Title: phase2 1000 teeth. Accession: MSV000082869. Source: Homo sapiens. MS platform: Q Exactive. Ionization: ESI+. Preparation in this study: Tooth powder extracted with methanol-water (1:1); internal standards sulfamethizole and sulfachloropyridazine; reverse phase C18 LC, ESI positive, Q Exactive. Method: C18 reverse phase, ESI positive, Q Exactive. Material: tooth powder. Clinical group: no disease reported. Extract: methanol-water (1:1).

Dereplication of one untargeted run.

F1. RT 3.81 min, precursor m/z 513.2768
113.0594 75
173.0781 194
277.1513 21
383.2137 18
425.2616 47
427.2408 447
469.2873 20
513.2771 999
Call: Unknown.

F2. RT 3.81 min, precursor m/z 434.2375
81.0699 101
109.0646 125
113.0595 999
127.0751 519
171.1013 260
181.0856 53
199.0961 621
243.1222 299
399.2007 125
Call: Likely formula C20H32O9 ([M+NH4]+, ion C20H36NO9+). Confidence 0.93.
Fragment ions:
- 81.0699 C6H9+
- 109.0646 C7H9O+
- 113.0595 C6H9O2+
- 127.0751 C7H11O2+
- 171.1013 C9H15O3+
- 181.0856 C10H13O3+
- 199.0961 C10H15O4+
- 243.1222 C12H19O5+
- 399.2007 C20H31O8+

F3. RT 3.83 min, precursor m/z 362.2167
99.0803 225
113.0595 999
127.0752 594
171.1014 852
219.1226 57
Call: The ion is C17H32NO7+. Confidence 1.00.
Fragment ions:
- 99.0803 C6H11O+
- 113.0595 C6H9O2+
- 127.0752 C7H11O2+
- 171.1014 C9H15O3+
- 219.1226 C10H19O5+

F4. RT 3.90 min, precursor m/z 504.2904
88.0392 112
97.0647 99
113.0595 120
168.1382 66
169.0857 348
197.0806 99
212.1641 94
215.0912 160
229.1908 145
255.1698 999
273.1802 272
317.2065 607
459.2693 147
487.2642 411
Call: Tentative composition C23H42N3O9+. Confidence 0.79.
Fragment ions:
- 88.0392 C3H6NO2+
- 97.0647 C6H9O+
- 113.0595 C6H9O2+
- 168.1382 C10H18NO+
- 169.0857 C9H13O3+
- 197.0806 C10H13O4+
- 212.1641 C12H22NO2+
- 215.0912 C10H15O5+
- 229.1908 C12H25N2O2+
- 255.1698 C13H23N2O3+
- 273.1802 C13H25N2O4+
- 317.2065 C15H29N2O5+
- 459.2693 C22H39N2O8+
- 487.2642 C23H39N2O9+

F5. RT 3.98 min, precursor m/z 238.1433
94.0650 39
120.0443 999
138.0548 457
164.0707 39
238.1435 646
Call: Likely formula C13H19NO3 ([M+H]+, ion C13H20NO3+). Likely class: Benzene and substituted derivatives. Confidence 1.00.
Fragment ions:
- 120.0443 C7H6NO+
- 138.0548 C7H8NO2+
- 238.1435 C13H20NO3+ precursor
Possible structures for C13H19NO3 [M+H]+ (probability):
- 2-butoxyethyl 4-aminobenzoate, CCCCOCCOC(=O)c1ccc(N)cc1: 25%
- not listed: 75%

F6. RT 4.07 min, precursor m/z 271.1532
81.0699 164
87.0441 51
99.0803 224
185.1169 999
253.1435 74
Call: The ion is C14H23O5+. Confidence 1.00.
Fragment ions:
- 81.0699 C6H9+
- 87.0441 C4H7O2+
- 99.0803 C6H11O+
- 185.1169 C10H17O3+
- 253.1435 C14H21O4+

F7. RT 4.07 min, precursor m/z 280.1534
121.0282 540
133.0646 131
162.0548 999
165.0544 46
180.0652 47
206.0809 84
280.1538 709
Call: Tentative composition C15H22NO4+. Confidence 0.52.
Fragment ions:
- 121.0282 C7H5O2+
- 133.0646 C9H9O+
- 162.0548 C9H8NO2+
- 165.0544 C9H9O3+
- 180.0652 C9H10NO3+
- 206.0809 C11H12NO3+
- 280.1538 C15H22NO4+ precursor

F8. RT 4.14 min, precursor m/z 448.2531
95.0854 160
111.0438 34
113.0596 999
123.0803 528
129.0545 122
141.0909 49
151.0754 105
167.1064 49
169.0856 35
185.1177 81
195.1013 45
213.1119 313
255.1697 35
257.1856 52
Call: Likely formula C21H34O9 ([M+NH4]+, ion C21H38NO9+). Confidence 0.97.
Fragment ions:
- 95.0854 C7H11+
- 113.0596 C6H9O2+
- 123.0803 C8H11O+
- 129.0545 C6H9O3+
- 141.0909 C8H13O2+
- 151.0754 C9H11O2+
- 167.1064 C10H15O2+
- 185.1177 C10H17O3+
- 195.1013 C11H15O3+
- 213.1119 C11H17O4+

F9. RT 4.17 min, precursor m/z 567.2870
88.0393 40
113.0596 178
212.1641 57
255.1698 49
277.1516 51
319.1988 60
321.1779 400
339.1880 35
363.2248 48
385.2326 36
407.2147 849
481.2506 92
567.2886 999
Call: Not annotated.

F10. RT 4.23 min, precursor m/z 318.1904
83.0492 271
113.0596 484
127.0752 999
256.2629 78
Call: Likely formula C15H24O6 ([M+NH4]+, ion C15H28NO6+). Confidence 0.97.
Fragment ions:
- 83.0492 C5H7O+
- 113.0596 C6H9O2+
- 127.0752 C7H11O2+
Possible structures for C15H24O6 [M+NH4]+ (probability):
- C=C(C)C(=O)OCCOCCOCCOC(=O)C(C)=CC (in silico): 21%
- not listed: 79%

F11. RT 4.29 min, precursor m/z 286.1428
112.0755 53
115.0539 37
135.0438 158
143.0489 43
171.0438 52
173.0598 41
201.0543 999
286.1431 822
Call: Neutral formula C17H19NO3 ([M+H]+); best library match Piperine, SMILES O=C(C=CC=Cc1ccc2c(c1)OCO2)N1CCCCC1.
Fragment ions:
- 112.0755 C6H10NO+
- 115.0539 C9H7+
- 135.0438 C8H7O2+
- 143.0489 C10H7O+
- 171.0438 C11H7O2+
- 173.0598 C11H9O2+
- 201.0543 C12H9O3+
- 286.1431 C17H20NO3+ precursor

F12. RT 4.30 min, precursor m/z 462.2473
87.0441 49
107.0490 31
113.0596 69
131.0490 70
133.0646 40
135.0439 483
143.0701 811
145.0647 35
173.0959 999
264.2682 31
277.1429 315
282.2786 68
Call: Likely formula C25H32O7 ([M+NH4]+, ion C25H36NO7+). Likely class: Benzene and substituted derivatives. Confidence 0.99.
Fragment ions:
- 87.0441 C4H7O2+
- 113.0596 C6H9O2+
- 131.0490 C9H7O+
- 135.0439 C8H7O2+
- 143.0701 C7H11O3+
- 173.0959 C12H13O+
- 277.1429 C16H21O4+
Possible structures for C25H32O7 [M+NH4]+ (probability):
- C=C(C)C(=O)OCC(O)COc1ccc(C(C)(C)c2ccc(OCC(O)CO)cc2)cc1 (in silico): 22%
- not listed: 78%

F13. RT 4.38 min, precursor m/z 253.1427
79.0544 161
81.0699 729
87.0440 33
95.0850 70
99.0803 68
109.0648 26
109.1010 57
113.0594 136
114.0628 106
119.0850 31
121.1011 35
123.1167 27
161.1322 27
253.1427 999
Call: The ion is C14H21O4+. Confidence 1.00.
Fragment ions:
- 79.0544 C6H7+
- 81.0699 C6H9+
- 87.0440 C4H7O2+
- 95.0850 C7H11+
- 99.0803 C6H11O+
- 109.1010 C8H13+
- 113.0594 C6H9O2+
- 119.0850 C9H11+
- 121.1011 C9H13+
- 253.1427 C14H21O4+ precursor

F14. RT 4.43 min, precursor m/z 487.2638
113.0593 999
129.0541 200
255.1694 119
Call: The ion is C23H39N2O9+. Confidence 0.99.
Fragment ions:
- 113.0593 C6H9O2+
- 129.0541 C6H9O3+
- 255.1694 C13H23N2O3+

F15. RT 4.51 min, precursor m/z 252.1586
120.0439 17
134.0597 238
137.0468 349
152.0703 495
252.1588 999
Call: The ion is C14H22NO3+. Confidence 1.00.
Fragment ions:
- 134.0597 C8H8NO+
- 137.0468 C7H7NO2+•
- 152.0703 C8H10NO2+
- 252.1588 C14H22NO3+ precursor

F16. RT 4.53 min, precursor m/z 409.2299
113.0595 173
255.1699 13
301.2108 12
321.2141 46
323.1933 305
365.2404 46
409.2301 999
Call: Likely formula C19H34N2O6 ([M+Na]+, ion C19H34N2NaO6+). Confidence 0.95.
Fragment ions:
- 113.0595 C6H9O2+
- 255.1699 C13H23N2O3+
- 321.2141 C16H30N2NaO3+
- 323.1933 C15H28N2NaO4+
- 365.2404 C18H34N2NaO4+
- 409.2301 C19H34N2NaO6+ precursor

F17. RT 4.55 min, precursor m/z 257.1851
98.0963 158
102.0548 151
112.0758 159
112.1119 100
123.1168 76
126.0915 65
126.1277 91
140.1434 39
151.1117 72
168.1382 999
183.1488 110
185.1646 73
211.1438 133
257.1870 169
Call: Likely formula C13H24N2O3 ([M+H]+, ion C13H25N2O3+). Confidence 0.91.
Fragment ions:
- 98.0963 C6H12N+
- 102.0548 C4H8NO2+
- 112.0758 C6H10NO+
- 112.1119 C7H14N+
- 123.1168 C9H15+
- 126.0915 C7H12NO+
- 126.1277 C8H16N+
- 151.1117 C10H15O+
- 168.1382 C10H18NO+
- 183.1488 C10H19N2O+
- 185.1646 C10H21N2O+
- 211.1438 C11H19N2O2+
- 257.1870 C13H25N2O3+ precursor

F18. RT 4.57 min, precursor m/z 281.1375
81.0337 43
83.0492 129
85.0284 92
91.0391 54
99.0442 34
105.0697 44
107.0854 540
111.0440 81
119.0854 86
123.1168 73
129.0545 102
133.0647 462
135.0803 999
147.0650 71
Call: The ion is C15H21O5+. Confidence 0.99.
Fragment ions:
- 81.0337 C5H5O+
- 83.0492 C5H7O+
- 85.0284 C4H5O2+
- 91.0391 C3H7O3+
- 105.0697 C8H9+
- 107.0854 C8H11+
- 111.0440 C6H7O2+
- 119.0854 C9H11+
- 123.1168 C9H15+
- 129.0545 C6H9O3+
- 133.0647 C9H9O+
- 135.0803 C9H11O+
- 147.0650 C6H11O4+

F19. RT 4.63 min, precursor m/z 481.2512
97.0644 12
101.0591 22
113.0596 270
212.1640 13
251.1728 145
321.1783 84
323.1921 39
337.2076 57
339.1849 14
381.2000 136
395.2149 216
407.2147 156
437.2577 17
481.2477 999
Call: No annotation.

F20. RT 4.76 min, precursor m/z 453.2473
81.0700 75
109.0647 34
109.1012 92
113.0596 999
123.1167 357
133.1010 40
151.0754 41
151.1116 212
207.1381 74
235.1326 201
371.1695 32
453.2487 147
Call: The ion is C24H37O8+. Confidence 0.95.
Fragment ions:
- 81.0700 C6H9+
- 109.1012 C8H13+
- 113.0596 C6H9O2+
- 123.1167 C9H15+
- 133.1010 C10H13+
- 151.0754 C9H11O2+
- 151.1116 C10H15O+
- 207.1381 C13H19O2+
- 235.1326 C14H19O3+
- 453.2487 C24H37O8+ precursor

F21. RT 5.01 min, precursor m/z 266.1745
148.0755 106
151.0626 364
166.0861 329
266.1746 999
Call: Likely formula C15H23NO3 ([M+H]+, ion C15H24NO3+). Confidence 1.00.
Fragment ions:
- 148.0755 C9H10NO+
- 151.0626 C8H9NO2+•
- 166.0861 C9H12NO2+
- 266.1746 C15H24NO3+ precursor
Possible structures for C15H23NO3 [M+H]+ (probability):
- 2-butoxyethyl 4-(dimethylamino)benzoate, CCCCOCCOC(=O)c1ccc(N(C)C)cc1: 46%
- 6-hydroxyhexyl 4-(dimethylamino)benzoate, CN(C)c1ccc(C(=O)OCCCCCCO)cc1: 23%
- not listed: 31%

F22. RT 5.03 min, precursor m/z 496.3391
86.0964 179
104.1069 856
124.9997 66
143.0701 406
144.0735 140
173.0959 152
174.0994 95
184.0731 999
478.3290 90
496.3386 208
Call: lysophosphatidylcholine; LPC 16:0; C24H50NO7P; [M+H]+. The spectrum gives chain length, not branching or attachment site.
Fragment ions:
- 86.0964 C5H12N+
- 104.1069 C5H14NO+
- 124.9997 C2H6O4P+
- 143.0701 C7H11O3+
- 173.0959 C12H13O+
- 184.0731 C5H15NO4P+
- 478.3290 C24H49NO6P+
- 496.3386 C24H51NO7P+ precursor

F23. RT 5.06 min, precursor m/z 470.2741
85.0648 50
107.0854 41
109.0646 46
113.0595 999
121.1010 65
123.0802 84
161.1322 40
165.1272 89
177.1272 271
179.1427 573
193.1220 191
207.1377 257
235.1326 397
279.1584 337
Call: Likely formula C24H36O8 ([M+NH4]+, ion C24H40NO8+). Confidence 0.91.
Fragment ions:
- 85.0648 C5H9O+
- 107.0854 C8H11+
- 109.0646 C7H9O+
- 113.0595 C6H9O2+
- 121.1010 C9H13+
- 123.0802 C8H11O+
- 165.1272 C11H17O+
- 177.1272 C12H17O+
- 179.1427 C12H19O+
- 193.1220 C12H17O2+
- 207.1377 C13H19O2+
- 235.1326 C14H19O3+
- 279.1584 C16H23O4+

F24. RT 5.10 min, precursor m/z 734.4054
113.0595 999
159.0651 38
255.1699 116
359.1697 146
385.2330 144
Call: Unassigned.

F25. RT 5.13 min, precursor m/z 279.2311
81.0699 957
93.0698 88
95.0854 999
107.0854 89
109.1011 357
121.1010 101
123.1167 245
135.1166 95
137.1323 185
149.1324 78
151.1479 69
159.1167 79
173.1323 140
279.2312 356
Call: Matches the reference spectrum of FA 18:3: C18H30O2, ion [M+H]+.
Fragment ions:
- 81.0699 C6H9+
- 93.0698 C7H9+
- 95.0854 C7H11+
- 107.0854 C8H11+
- 109.1011 C8H13+
- 121.1010 C9H13+
- 123.1167 C9H15+
- 135.1166 C10H15+
- 137.1323 C10H17+
- 149.1324 C11H17+
- 151.1479 C11H19+
- 279.2312 C18H31O2+ precursor

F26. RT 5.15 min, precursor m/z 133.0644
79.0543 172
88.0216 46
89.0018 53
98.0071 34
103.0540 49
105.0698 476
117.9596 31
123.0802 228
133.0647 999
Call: The ion is C9H9O+. Confidence 1.00.
Fragment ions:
- 79.0543 C6H7+
- 103.0540 C8H7+
- 105.0698 C8H9+
- 133.0647 C9H9O+ precursor

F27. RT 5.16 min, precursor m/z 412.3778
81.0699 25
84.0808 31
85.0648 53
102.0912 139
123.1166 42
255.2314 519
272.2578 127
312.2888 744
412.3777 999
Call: Likely formula C25H49NO3 ([M+H]+, ion C25H50NO3+). Confidence 0.90.
Fragment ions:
- 84.0808 C5H10N+
- 85.0648 C5H9O+
- 102.0912 C5H12NO+
- 123.1166 C9H15+
- 255.2314 C16H31O2+
- 272.2578 C16H34NO2+
- 312.2888 C19H38NO2+
- 412.3777 C25H50NO3+ precursor
Possible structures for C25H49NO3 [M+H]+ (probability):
- CCCCCCCCCCCCCC(=O)OCCN1C(C)(C)CC(O)CC1(C)C (in silico): 18%
- not listed: 82%

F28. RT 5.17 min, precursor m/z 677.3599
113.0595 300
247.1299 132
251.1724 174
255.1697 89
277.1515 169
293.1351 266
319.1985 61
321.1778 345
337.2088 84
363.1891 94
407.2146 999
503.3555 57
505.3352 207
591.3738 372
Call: Unassigned.

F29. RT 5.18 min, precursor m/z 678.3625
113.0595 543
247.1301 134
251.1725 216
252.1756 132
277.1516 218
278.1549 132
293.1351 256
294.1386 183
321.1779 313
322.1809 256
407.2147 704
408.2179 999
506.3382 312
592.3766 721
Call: No confident match or formula.

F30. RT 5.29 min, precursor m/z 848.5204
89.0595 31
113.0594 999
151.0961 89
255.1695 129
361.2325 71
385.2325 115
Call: No annotation.
